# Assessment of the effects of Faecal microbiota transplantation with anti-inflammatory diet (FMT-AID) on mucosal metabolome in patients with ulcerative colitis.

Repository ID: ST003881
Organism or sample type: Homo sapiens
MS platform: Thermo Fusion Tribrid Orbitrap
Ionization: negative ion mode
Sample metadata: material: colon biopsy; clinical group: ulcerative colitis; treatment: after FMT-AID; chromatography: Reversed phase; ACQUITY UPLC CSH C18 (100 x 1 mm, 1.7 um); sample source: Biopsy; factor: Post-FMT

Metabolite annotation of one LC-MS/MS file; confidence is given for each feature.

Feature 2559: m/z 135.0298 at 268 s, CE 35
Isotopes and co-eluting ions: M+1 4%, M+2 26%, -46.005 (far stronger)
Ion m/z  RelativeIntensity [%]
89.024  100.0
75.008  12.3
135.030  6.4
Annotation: The ion is C4H7O5-. Confidence 1.00.
Peaks: 135.030: C4H7O5- (precursor); 89.024: C3H5O3- (loss of CH2O2); 75.008: C2H3O3- (loss of C2H4O2)

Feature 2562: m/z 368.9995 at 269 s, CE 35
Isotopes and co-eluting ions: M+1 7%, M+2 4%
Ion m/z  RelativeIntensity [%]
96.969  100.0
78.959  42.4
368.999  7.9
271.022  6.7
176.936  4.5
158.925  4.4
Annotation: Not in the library, but it fragments like Fructose 1,6-biphosphate (O=C(C(O)COP(=O)(O)O)C(O)C(O)COP(=O)(O)O) offset by +30.0106 = +CH2O. So [M-H]- of C7H16O13P2.
Peaks: 368.999: C7H15O13P2- (precursor); 271.022: C7H12O9P- (loss of H3PO4); 96.969: H2O4P-; 78.959: O3P-

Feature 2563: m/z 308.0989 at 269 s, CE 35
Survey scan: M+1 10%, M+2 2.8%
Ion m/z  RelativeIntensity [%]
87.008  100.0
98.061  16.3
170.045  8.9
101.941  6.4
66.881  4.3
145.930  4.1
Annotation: Likely formula C11H19NO9 ([M-H]-, ion C11H18NO9-). Confidence 0.99.
Possible structures for C11H19NO9 [M-H]- (probability): N-acetylneuraminate, CC(=O)NC1C(O)CC(O)(C(=O)O)OC1C(O)C(O)CO: 30%; Aceneuramic acid, CC(=O)NC(C(O)CC(=O)C(=O)O)C(O)C(O)C(O)CO: 10%; not listed: 60%
Peaks: 170.045: C7H8NO4-; 98.061: C5H8NO-; 87.008: C3H3O3-

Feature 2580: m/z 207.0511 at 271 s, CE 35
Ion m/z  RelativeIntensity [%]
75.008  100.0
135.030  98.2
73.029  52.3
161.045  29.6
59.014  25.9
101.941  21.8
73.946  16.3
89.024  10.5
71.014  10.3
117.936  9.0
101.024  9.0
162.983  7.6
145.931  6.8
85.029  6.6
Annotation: The ion is C7H11O7-. Confidence 0.99.
Peaks: 161.045: C6H9O5- (loss of CH2O2); 135.030: C4H7O5- (loss of C3H4O2); 101.024: C4H5O3-; 89.024: C3H5O3-; 85.029: C4H5O2-; 75.008: C2H3O3-; 73.029: C3H5O2-; 71.014: C3H3O2-; 59.014: C2H3O2-

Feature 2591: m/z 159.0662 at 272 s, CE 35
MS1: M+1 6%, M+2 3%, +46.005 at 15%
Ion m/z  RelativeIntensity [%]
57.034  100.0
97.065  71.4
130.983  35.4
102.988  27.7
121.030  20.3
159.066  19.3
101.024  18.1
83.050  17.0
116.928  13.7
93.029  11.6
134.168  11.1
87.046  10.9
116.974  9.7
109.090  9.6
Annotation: The ion is C7H11O4-. Confidence 0.99.
Peaks: 159.066: C7H11O4- (precursor); 101.024: C4H5O3- (loss of C3H6O); 97.065: C6H9O- (loss of CH2O3); 83.050: C5H7O- (loss of C2H4O3); 57.034: C3H5O-

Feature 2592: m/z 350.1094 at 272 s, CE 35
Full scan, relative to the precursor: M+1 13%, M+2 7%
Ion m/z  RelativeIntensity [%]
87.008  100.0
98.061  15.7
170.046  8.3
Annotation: Likely formula C13H21NO10 ([M-H]-, ion C13H20NO10-). Confidence 0.95.
Possible structures for C13H21NO10 [M-H]- (probability): N-Acetyl-9-O-acetylneuraminic acid, CC(=O)NC1C(O)CC(O)(C(=O)O)OC1C(O)C(O)COC(C)=O: 47%; 7-O-Acetyl-N-acetylneuraminic acid, CC(=O)NC1C(O)CC(O)(C(=O)O)OC1C(OC(C)=O)C(O)CO: 10%; CC(=O)NC(C(O)CC(=O)C(=O)O)C(O)C(O)C(O)COC(C)=O: 5%; CC(=O)NC1C(O)CC(O)(C(=O)O)OC1C(O)C(CO)OC(C)=O: 4%; CC(=O)NC1C(OC(C)=O)CC(O)(C(=O)O)OC1C(O)C(O)CO: 3%; not listed: 31%
Peaks: 170.046: C7H8NO4-; 98.061: C5H8NO-; 87.008: C3H3O3-

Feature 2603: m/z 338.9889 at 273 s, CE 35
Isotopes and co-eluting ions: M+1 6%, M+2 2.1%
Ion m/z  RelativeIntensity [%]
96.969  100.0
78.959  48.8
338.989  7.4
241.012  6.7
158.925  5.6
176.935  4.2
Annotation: Likely formula C6H14O12P2 ([M-H]-, ion C6H13O12P2-). Confidence 0.99.
Possible structures for C6H14O12P2 [M-H]- (probability): Fosfructose, O=P(O)(O)OCC1OC(O)(COP(=O)(O)O)C(O)C1O: 30%; 1,6-di-O-phosphono-fructose, O=C(COP(=O)(O)O)C(O)C(O)C(O)COP(=O)(O)O: 14%; Fructose 2,6-bisphosphate, O=P(O)(O)OCC1OC(CO)(OP(=O)(O)O)C(O)C1O: 13%; not listed: 43%
Peaks: 338.989: C6H13O12P2- (precursor); 241.012: C6H10O8P- (loss of H3PO4); 96.969: H2O4P-; 78.959: O3P-

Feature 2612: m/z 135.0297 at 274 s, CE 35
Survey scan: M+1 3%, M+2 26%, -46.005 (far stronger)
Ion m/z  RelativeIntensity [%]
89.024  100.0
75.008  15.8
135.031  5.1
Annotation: The ion is C4H7O5-. Confidence 1.00.
Peaks: 135.031: C4H7O5- (precursor); 89.024: C3H5O3- (loss of CH2O2); 75.008: C2H3O3- (loss of C2H4O2)

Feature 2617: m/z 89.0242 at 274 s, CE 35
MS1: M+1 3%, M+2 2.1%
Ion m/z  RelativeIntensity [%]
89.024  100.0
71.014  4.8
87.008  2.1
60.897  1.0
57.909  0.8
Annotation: Likely formula C3H6O3 ([M-H]-, ion C3H5O3-). Confidence 0.96.
Possible structures for C3H6O3 [M-H]- (probability): Lactic acid, CC(O)C(=O)O: 33%; Dihydroxyacetone, O=C(CO)CO: 9%; not listed: 58%
Peaks: 89.024: C3H5O3- (precursor); 71.014: C3H3O2- (loss of H2O)

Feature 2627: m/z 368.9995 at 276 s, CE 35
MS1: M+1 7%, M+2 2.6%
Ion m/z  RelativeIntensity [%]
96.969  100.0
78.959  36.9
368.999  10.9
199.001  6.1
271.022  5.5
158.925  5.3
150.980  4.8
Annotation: Likely formula C7H16O13P2 ([M-H]-, ion C7H15O13P2-). Class: Organooxygen compounds. Confidence 0.99.
Possible structures for C7H16O13P2 [M-H]- (probability): sedoheptulose 1,7-bisphosphate, O=C(COP(=O)(O)O)C(O)C(O)C(O)C(O)COP(=O)(O)O: 15%; O=P(O)(O)OCC1OC(O)(COP(=O)(O)O)C(O)C(O)C1O (in silico): 9%; O=C(CO)C(O)C(O)C(O)C(O)COP(=O)(O)OP(=O)(O)O: 6%; glycero-manno-heptose 1,7-bisphosphate, O=P(O)(O)OCC(O)C1OC(OP(=O)(O)O)C(O)C(O)C1O: 4%; not listed: 66%
Peaks: 368.999: C7H15O13P2- (precursor); 271.022: C7H12O9P- (loss of H3PO4); 199.001: C4H8O7P-; 150.980: C3H4O5P-; 96.969: H2O4P-; 78.959: O3P-

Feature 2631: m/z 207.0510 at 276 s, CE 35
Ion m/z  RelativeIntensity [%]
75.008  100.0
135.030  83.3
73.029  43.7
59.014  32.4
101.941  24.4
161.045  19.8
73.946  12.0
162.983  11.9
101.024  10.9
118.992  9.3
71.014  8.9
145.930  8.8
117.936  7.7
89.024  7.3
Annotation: The ion is C7H11O7-. Confidence 0.99.
Peaks: 161.045: C6H9O5- (loss of CH2O2); 135.030: C4H7O5- (loss of C3H4O2); 101.024: C4H5O3-; 89.024: C3H5O3-; 75.008: C2H3O3-; 73.029: C3H5O2-; 71.014: C3H3O2-; 59.014: C2H3O2-

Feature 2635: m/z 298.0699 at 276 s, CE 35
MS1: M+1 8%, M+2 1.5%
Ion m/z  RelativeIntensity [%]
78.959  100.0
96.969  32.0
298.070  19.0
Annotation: The ion is C9H17NO8P-. Confidence 1.00.
Peaks: 298.070: C9H17NO8P- (precursor); 96.969: H2O4P-; 78.959: O3P-

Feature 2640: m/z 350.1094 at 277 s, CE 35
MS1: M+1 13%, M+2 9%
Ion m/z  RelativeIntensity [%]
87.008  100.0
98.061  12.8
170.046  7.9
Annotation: Likely formula C13H21NO10 ([M-H]-, ion C13H20NO10-). Confidence 0.96.
Possible structures for C13H21NO10 [M-H]- (probability): N-Acetyl-9-O-acetylneuraminic acid, CC(=O)NC1C(O)CC(O)(C(=O)O)OC1C(O)C(O)COC(C)=O: 47%; 7-O-Acetyl-N-acetylneuraminic acid, CC(=O)NC1C(O)CC(O)(C(=O)O)OC1C(OC(C)=O)C(O)CO: 10%; CC(=O)NC(C(O)CC(=O)C(=O)O)C(O)C(O)C(O)COC(C)=O: 5%; CC(=O)NC1C(O)CC(O)(C(=O)O)OC1C(O)C(CO)OC(C)=O: 4%; CC(=O)NC1C(OC(C)=O)CC(O)(C(=O)O)OC1C(O)C(O)CO: 3%; not listed: 31%
Peaks: 170.046: C7H8NO4-; 98.061: C5H8NO-; 87.008: C3H3O3-

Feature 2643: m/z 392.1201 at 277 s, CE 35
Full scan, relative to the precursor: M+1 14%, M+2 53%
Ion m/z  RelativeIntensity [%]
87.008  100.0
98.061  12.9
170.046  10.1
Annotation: Likely formula C15H23NO11 ([M-H]-, ion C15H22NO11-). Class: Organooxygen compounds. Confidence 0.92.
Possible structures for C15H23NO11 [M-H]- (probability): CC(=O)NC1C(O)CC(O)(C(=O)O)OC1C(O)C(COC(C)=O)OC(C)=O: 18%; CC(=O)NC1C(O)CC(O)(C(=O)O)OC1C(OC(C)=O)C(O)COC(C)=O: 12%; CC(=O)NC(C(O)CC(=O)C(=O)O)C(O)C(OC(C)=O)C(O)COC(C)=O: 3%; not listed: 67%
Peaks: 170.046: C7H8NO4-; 98.061: C5H8NO-; 87.008: C3H3O3-

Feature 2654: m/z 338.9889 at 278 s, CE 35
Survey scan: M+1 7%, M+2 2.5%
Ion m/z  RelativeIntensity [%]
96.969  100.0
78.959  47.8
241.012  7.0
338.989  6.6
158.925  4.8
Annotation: Likely formula C6H14O12P2 ([M-H]-, ion C6H13O12P2-). Confidence 0.99.
Possible structures for C6H14O12P2 [M-H]- (probability): Fosfructose, O=P(O)(O)OCC1OC(O)(COP(=O)(O)O)C(O)C1O: 30%; 1,6-di-O-phosphono-fructose, O=C(COP(=O)(O)O)C(O)C(O)C(O)COP(=O)(O)O: 14%; Fructose 2,6-bisphosphate, O=P(O)(O)OCC1OC(CO)(OP(=O)(O)O)C(O)C1O: 13%; not listed: 43%
Peaks: 338.989: C6H13O12P2- (precursor); 241.012: C6H10O8P- (loss of H3PO4); 96.969: H2O4P-; 78.959: O3P-

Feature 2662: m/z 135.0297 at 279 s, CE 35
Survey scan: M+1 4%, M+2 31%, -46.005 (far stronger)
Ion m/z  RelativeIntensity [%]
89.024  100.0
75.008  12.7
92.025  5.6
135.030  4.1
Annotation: The ion is C4H7O5-. Confidence 1.00.
Peaks: 135.030: C4H7O5- (precursor); 89.024: C3H5O3- (loss of CH2O2); 75.008: C2H3O3- (loss of C2H4O2)

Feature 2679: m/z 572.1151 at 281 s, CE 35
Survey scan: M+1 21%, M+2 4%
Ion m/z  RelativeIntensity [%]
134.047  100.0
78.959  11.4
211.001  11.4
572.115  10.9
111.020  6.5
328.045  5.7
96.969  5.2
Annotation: Likely formula C19H24N7O12P ([M-H]-, ion C19H23N7O12P-). Confidence 0.99.
Possible structures for C19H24N7O12P [M-H]- (probability): Nc1ncnc2c1ncn2C1OC(CO)C(OP(=O)(O)OCC2OC(n3ccc(=O)[nH]c3=O)C(O)C2O)C1O: 48%; Uridylyladenosine, Nc1ncnc2c1ncn2C1OC(COP(=O)(O)OC2C(CO)OC(n3ccc(=O)[nH]c3=O)C2O)C(O)C1O: 15%; Nc1ncnc2c1ncn2C1OC(CO)C(O)C1OP(=O)(O)OCC1OC(n2ccc(=O)[nH]c2=O)C(O)C1O: 7%; Nc1ncnc2c1ncn2C1OC(COP(=O)(O)OC2C(O)C(CO)OC2n2ccc(O)nc2=O)C(O)C1O: 5%; not listed: 25%
Peaks: 572.115: C19H23N7O12P- (precursor); 211.001: C5H8O7P-; 134.047: C5H4N5-; 111.020: C4H3N2O2-; 96.969: H2O4P-; 78.959: O3P-

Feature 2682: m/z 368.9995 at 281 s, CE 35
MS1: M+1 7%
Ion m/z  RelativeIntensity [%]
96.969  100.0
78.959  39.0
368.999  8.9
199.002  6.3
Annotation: Likely formula C7H16O13P2 ([M-H]-, ion C7H15O13P2-). Confidence 0.97.
Possible structures for C7H16O13P2 [M-H]- (probability): sedoheptulose 1,7-bisphosphate, O=C(COP(=O)(O)O)C(O)C(O)C(O)C(O)COP(=O)(O)O: 15%; O=P(O)(O)OCC1OC(O)(COP(=O)(O)O)C(O)C(O)C1O (in silico): 9%; O=C(CO)C(O)C(O)C(O)C(O)COP(=O)(O)OP(=O)(O)O: 6%; glycero-manno-heptose 1,7-bisphosphate, O=P(O)(O)OCC(O)C1OC(OP(=O)(O)O)C(O)C(O)C1O: 4%; not listed: 66%
Peaks: 368.999: C7H15O13P2- (precursor); 199.002: C4H8O7P-; 96.969: H2O4P-; 78.959: O3P-

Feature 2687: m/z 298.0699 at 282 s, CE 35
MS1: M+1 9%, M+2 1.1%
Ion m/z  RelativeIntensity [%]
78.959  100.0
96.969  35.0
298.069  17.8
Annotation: The ion is C9H17NO8P-. Confidence 1.00.
Peaks: 298.069: C9H17NO8P- (precursor); 96.969: H2O4P-; 78.959: O3P-

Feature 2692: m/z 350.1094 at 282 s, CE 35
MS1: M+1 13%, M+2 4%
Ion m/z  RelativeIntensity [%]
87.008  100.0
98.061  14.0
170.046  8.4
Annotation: Likely formula C13H21NO10 ([M-H]-, ion C13H20NO10-). Class: Organooxygen compounds. Confidence 0.95.
Possible structures for C13H21NO10 [M-H]- (probability): N-Acetyl-9-O-acetylneuraminic acid, CC(=O)NC1C(O)CC(O)(C(=O)O)OC1C(O)C(O)COC(C)=O: 47%; 7-O-Acetyl-N-acetylneuraminic acid, CC(=O)NC1C(O)CC(O)(C(=O)O)OC1C(OC(C)=O)C(O)CO: 10%; CC(=O)NC(C(O)CC(=O)C(=O)O)C(O)C(O)C(O)COC(C)=O: 5%; CC(=O)NC1C(O)CC(O)(C(=O)O)OC1C(O)C(CO)OC(C)=O: 4%; CC(=O)NC1C(OC(C)=O)CC(O)(C(=O)O)OC1C(O)C(O)CO: 3%; not listed: 31%
Peaks: 170.046: C7H8NO4-; 98.061: C5H8NO-; 87.008: C3H3O3-

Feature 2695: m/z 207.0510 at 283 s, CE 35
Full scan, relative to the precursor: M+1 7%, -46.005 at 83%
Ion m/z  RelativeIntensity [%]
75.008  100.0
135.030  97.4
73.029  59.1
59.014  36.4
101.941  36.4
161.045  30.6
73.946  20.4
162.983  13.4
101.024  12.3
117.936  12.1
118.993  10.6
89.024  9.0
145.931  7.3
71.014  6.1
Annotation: The ion is C7H11O7-. Confidence 0.99.
Peaks: 161.045: C6H9O5- (loss of CH2O2); 135.030: C4H7O5- (loss of C3H4O2); 101.024: C4H5O3-; 89.024: C3H5O3-; 75.008: C2H3O3-; 73.029: C3H5O2-; 71.014: C3H3O2-; 59.014: C2H3O2-

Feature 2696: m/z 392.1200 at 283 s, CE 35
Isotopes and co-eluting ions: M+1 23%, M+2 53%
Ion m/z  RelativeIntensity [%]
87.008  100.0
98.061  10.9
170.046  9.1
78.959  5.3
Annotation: Likely formula C15H23NO11 ([M-H]-, ion C15H22NO11-). Confidence 0.91.
Possible structures for C15H23NO11 [M-H]- (probability): CC(=O)NC1C(O)CC(O)(C(=O)O)OC1C(O)C(COC(C)=O)OC(C)=O: 18%; CC(=O)NC1C(O)CC(O)(C(=O)O)OC1C(OC(C)=O)C(O)COC(C)=O: 12%; CC(=O)NC(C(O)CC(=O)C(=O)O)C(O)C(OC(C)=O)C(O)COC(C)=O: 3%; not listed: 67%
Peaks: 170.046: C7H8NO4-; 98.061: C5H8NO-; 87.008: C3H3O3-

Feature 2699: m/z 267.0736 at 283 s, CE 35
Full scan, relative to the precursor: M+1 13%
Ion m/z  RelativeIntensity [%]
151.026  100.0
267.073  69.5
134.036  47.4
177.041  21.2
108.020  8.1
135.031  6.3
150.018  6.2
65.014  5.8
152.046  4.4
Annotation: Likely formula C10H12N4O5 ([M-H]-, ion C10H11N4O5-). Confidence 0.99.
Possible structures for C10H12N4O5 [M-H]- (probability): O=c1[nH]c2cn(C3CC(O)C(CO)O3)c(=O)nc2[nH]1: 13%; O=c1[nH]c(=O)c2ncn(C3CC(O)C(CO)O3)c2[nH]1: 9%; O=c1ncc2[nH]c(=O)n(C3CC(O)C(CO)O3)c2[nH]1: 8%; O=c1[nH]c(=O)n(C2CC(O)C(CO)O2)c2nc[nH]c12: 8%; O=c1[nH]c2ncn(C3CC(O)C(CO)O3)c(=O)c2[nH]1: 8%; not listed: 54%
Peaks: 267.073: C10H11N4O5- (precursor); 177.041: C7H5N4O2- (loss of C3H6O3); 152.046: C6H6N3O2-; 151.026: C5H3N4O2-; 135.031: C5H3N4O-; 134.036: C6H4N3O-; 108.020: C4H2N3O-; 65.014: C3HN2-

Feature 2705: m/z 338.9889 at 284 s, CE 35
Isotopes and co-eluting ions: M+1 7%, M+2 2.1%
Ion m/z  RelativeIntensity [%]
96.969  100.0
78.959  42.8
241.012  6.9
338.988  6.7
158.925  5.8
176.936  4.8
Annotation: Likely formula C6H14O12P2 ([M-H]-, ion C6H13O12P2-). Confidence 0.99.
Possible structures for C6H14O12P2 [M-H]- (probability): Fosfructose, O=P(O)(O)OCC1OC(O)(COP(=O)(O)O)C(O)C1O: 30%; 1,6-di-O-phosphono-fructose, O=C(COP(=O)(O)O)C(O)C(O)C(O)COP(=O)(O)O: 14%; Fructose 2,6-bisphosphate, O=P(O)(O)OCC1OC(CO)(OP(=O)(O)O)C(O)C1O: 13%; not listed: 43%
Peaks: 338.988: C6H13O12P2- (precursor); 241.012: C6H10O8P- (loss of H3PO4); 96.969: H2O4P-; 78.959: O3P-

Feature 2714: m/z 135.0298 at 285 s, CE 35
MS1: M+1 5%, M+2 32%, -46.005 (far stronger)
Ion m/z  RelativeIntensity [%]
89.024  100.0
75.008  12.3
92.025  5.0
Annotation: The ion is C4H7O5-. Confidence 1.00.
Peaks: 89.024: C3H5O3- (loss of CH2O2); 75.008: C2H3O3- (loss of C2H4O2)

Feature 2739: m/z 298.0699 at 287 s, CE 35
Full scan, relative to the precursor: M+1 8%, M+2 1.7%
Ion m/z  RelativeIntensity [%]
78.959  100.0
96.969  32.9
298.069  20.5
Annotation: Likely formula C9H18NO8P ([M-H]-, ion C9H17NO8P-). Confidence 0.96.
Possible structures for C9H18NO8P [M-H]- (probability): Phosphopantothenic acid, CC(C)(COP(=O)(O)O)C(O)C(=O)NCCC(=O)O: 38%; COC1OC(C)C(ONC(C)=O)CC1OP(=O)(O)O: 8%; not listed: 54%
Peaks: 298.069: C9H17NO8P- (precursor); 96.969: H2O4P-; 78.959: O3P-

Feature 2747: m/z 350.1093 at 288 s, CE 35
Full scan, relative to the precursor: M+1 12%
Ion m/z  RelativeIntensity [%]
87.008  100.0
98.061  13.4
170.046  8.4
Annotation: Likely formula C13H21NO10 ([M-H]-, ion C13H20NO10-). Class: Organooxygen compounds. Confidence 0.95.
Possible structures for C13H21NO10 [M-H]- (probability): N-Acetyl-9-O-acetylneuraminic acid, CC(=O)NC1C(O)CC(O)(C(=O)O)OC1C(O)C(O)COC(C)=O: 47%; 7-O-Acetyl-N-acetylneuraminic acid, CC(=O)NC1C(O)CC(O)(C(=O)O)OC1C(OC(C)=O)C(O)CO: 10%; CC(=O)NC(C(O)CC(=O)C(=O)O)C(O)C(O)C(O)COC(C)=O: 5%; CC(=O)NC1C(O)CC(O)(C(=O)O)OC1C(O)C(CO)OC(C)=O: 4%; CC(=O)NC1C(OC(C)=O)CC(O)(C(=O)O)OC1C(O)C(O)CO: 3%; not listed: 31%
Peaks: 170.046: C7H8NO4-; 98.061: C5H8NO-; 87.008: C3H3O3-

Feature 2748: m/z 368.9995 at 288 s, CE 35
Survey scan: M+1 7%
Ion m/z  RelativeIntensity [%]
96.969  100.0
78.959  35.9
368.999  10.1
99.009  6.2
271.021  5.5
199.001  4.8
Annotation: Likely formula C7H16O13P2 ([M-H]-, ion C7H15O13P2-). Class: Organooxygen compounds. Confidence 0.96.
Possible structures for C7H16O13P2 [M-H]- (probability): sedoheptulose 1,7-bisphosphate, O=C(COP(=O)(O)O)C(O)C(O)C(O)C(O)COP(=O)(O)O: 15%; O=P(O)(O)OCC1OC(O)(COP(=O)(O)O)C(O)C(O)C1O (in silico): 9%; O=C(CO)C(O)C(O)C(O)C(O)COP(=O)(O)OP(=O)(O)O: 6%; glycero-manno-heptose 1,7-bisphosphate, O=P(O)(O)OCC(O)C1OC(OP(=O)(O)O)C(O)C(O)C1O: 4%; not listed: 66%
Peaks: 368.999: C7H15O13P2- (precursor); 199.001: C4H8O7P-; 99.009: C4H3O3-; 96.969: H2O4P-; 78.959: O3P-

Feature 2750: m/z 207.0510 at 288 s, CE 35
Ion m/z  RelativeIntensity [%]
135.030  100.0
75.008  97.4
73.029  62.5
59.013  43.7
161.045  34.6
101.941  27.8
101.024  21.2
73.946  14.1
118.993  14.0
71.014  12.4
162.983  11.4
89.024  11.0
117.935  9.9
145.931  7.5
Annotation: The ion is C7H11O7-. Confidence 0.99.
Peaks: 161.045: C6H9O5- (loss of CH2O2); 135.030: C4H7O5- (loss of C3H4O2); 101.024: C4H5O3-; 89.024: C3H5O3-; 75.008: C2H3O3-; 73.029: C3H5O2-; 71.014: C3H3O2-; 59.013: C2H3O2-

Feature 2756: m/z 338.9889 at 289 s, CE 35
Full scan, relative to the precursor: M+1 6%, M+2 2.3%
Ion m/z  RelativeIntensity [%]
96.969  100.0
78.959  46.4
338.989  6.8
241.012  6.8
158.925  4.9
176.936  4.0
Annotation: Likely formula C6H14O12P2 ([M-H]-, ion C6H13O12P2-). Confidence 0.99.
Possible structures for C6H14O12P2 [M-H]- (probability): Fosfructose, O=P(O)(O)OCC1OC(O)(COP(=O)(O)O)C(O)C1O: 30%; 1,6-di-O-phosphono-fructose, O=C(COP(=O)(O)O)C(O)C(O)C(O)COP(=O)(O)O: 14%; Fructose 2,6-bisphosphate, O=P(O)(O)OCC1OC(CO)(OP(=O)(O)O)C(O)C1O: 13%; not listed: 43%
Peaks: 338.989: C6H13O12P2- (precursor); 241.012: C6H10O8P- (loss of H3PO4); 96.969: H2O4P-; 78.959: O3P-

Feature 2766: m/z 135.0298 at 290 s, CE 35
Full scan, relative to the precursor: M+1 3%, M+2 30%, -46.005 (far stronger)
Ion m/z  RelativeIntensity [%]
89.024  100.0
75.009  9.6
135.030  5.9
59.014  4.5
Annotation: The ion is C4H7O5-. Confidence 1.00.
Peaks: 135.030: C4H7O5- (precursor); 89.024: C3H5O3- (loss of CH2O2); 75.009: C2H3O3- (loss of C2H4O2); 59.014: C2H3O2- (loss of C2H4O3)

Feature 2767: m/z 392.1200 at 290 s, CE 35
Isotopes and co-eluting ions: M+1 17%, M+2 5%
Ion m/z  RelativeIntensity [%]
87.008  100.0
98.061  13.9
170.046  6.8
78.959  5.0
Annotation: Likely formula C15H23NO11 ([M-H]-, ion C15H22NO11-). Confidence 0.91.
Possible structures for C15H23NO11 [M-H]- (probability): CC(=O)NC1C(O)CC(O)(C(=O)O)OC1C(O)C(COC(C)=O)OC(C)=O: 18%; CC(=O)NC1C(O)CC(O)(C(=O)O)OC1C(OC(C)=O)C(O)COC(C)=O: 12%; CC(=O)NC(C(O)CC(=O)C(=O)O)C(O)C(OC(C)=O)C(O)COC(C)=O: 3%; not listed: 67%
Peaks: 170.046: C7H8NO4-; 98.061: C5H8NO-; 87.008: C3H3O3-

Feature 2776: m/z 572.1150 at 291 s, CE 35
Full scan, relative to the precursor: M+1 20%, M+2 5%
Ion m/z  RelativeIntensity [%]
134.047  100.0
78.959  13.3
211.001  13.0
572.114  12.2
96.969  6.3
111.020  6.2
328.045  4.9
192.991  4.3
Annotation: Likely formula C19H24N7O12P ([M-H]-, ion C19H23N7O12P-). Confidence 0.99.
Possible structures for C19H24N7O12P [M-H]- (probability): Nc1ncnc2c1ncn2C1OC(CO)C(OP(=O)(O)OCC2OC(n3ccc(=O)[nH]c3=O)C(O)C2O)C1O: 48%; Uridylyladenosine, Nc1ncnc2c1ncn2C1OC(COP(=O)(O)OC2C(CO)OC(n3ccc(=O)[nH]c3=O)C2O)C(O)C1O: 15%; Nc1ncnc2c1ncn2C1OC(CO)C(O)C1OP(=O)(O)OCC1OC(n2ccc(=O)[nH]c2=O)C(O)C1O: 7%; Nc1ncnc2c1ncn2C1OC(COP(=O)(O)OC2C(O)C(CO)OC2n2ccc(O)nc2=O)C(O)C1O: 5%; not listed: 25%
Peaks: 572.114: C19H23N7O12P- (precursor); 192.991: C5H6O6P-; 134.047: C5H4N5-; 111.020: C4H3N2O2-; 96.969: H2O4P-; 78.959: O3P-
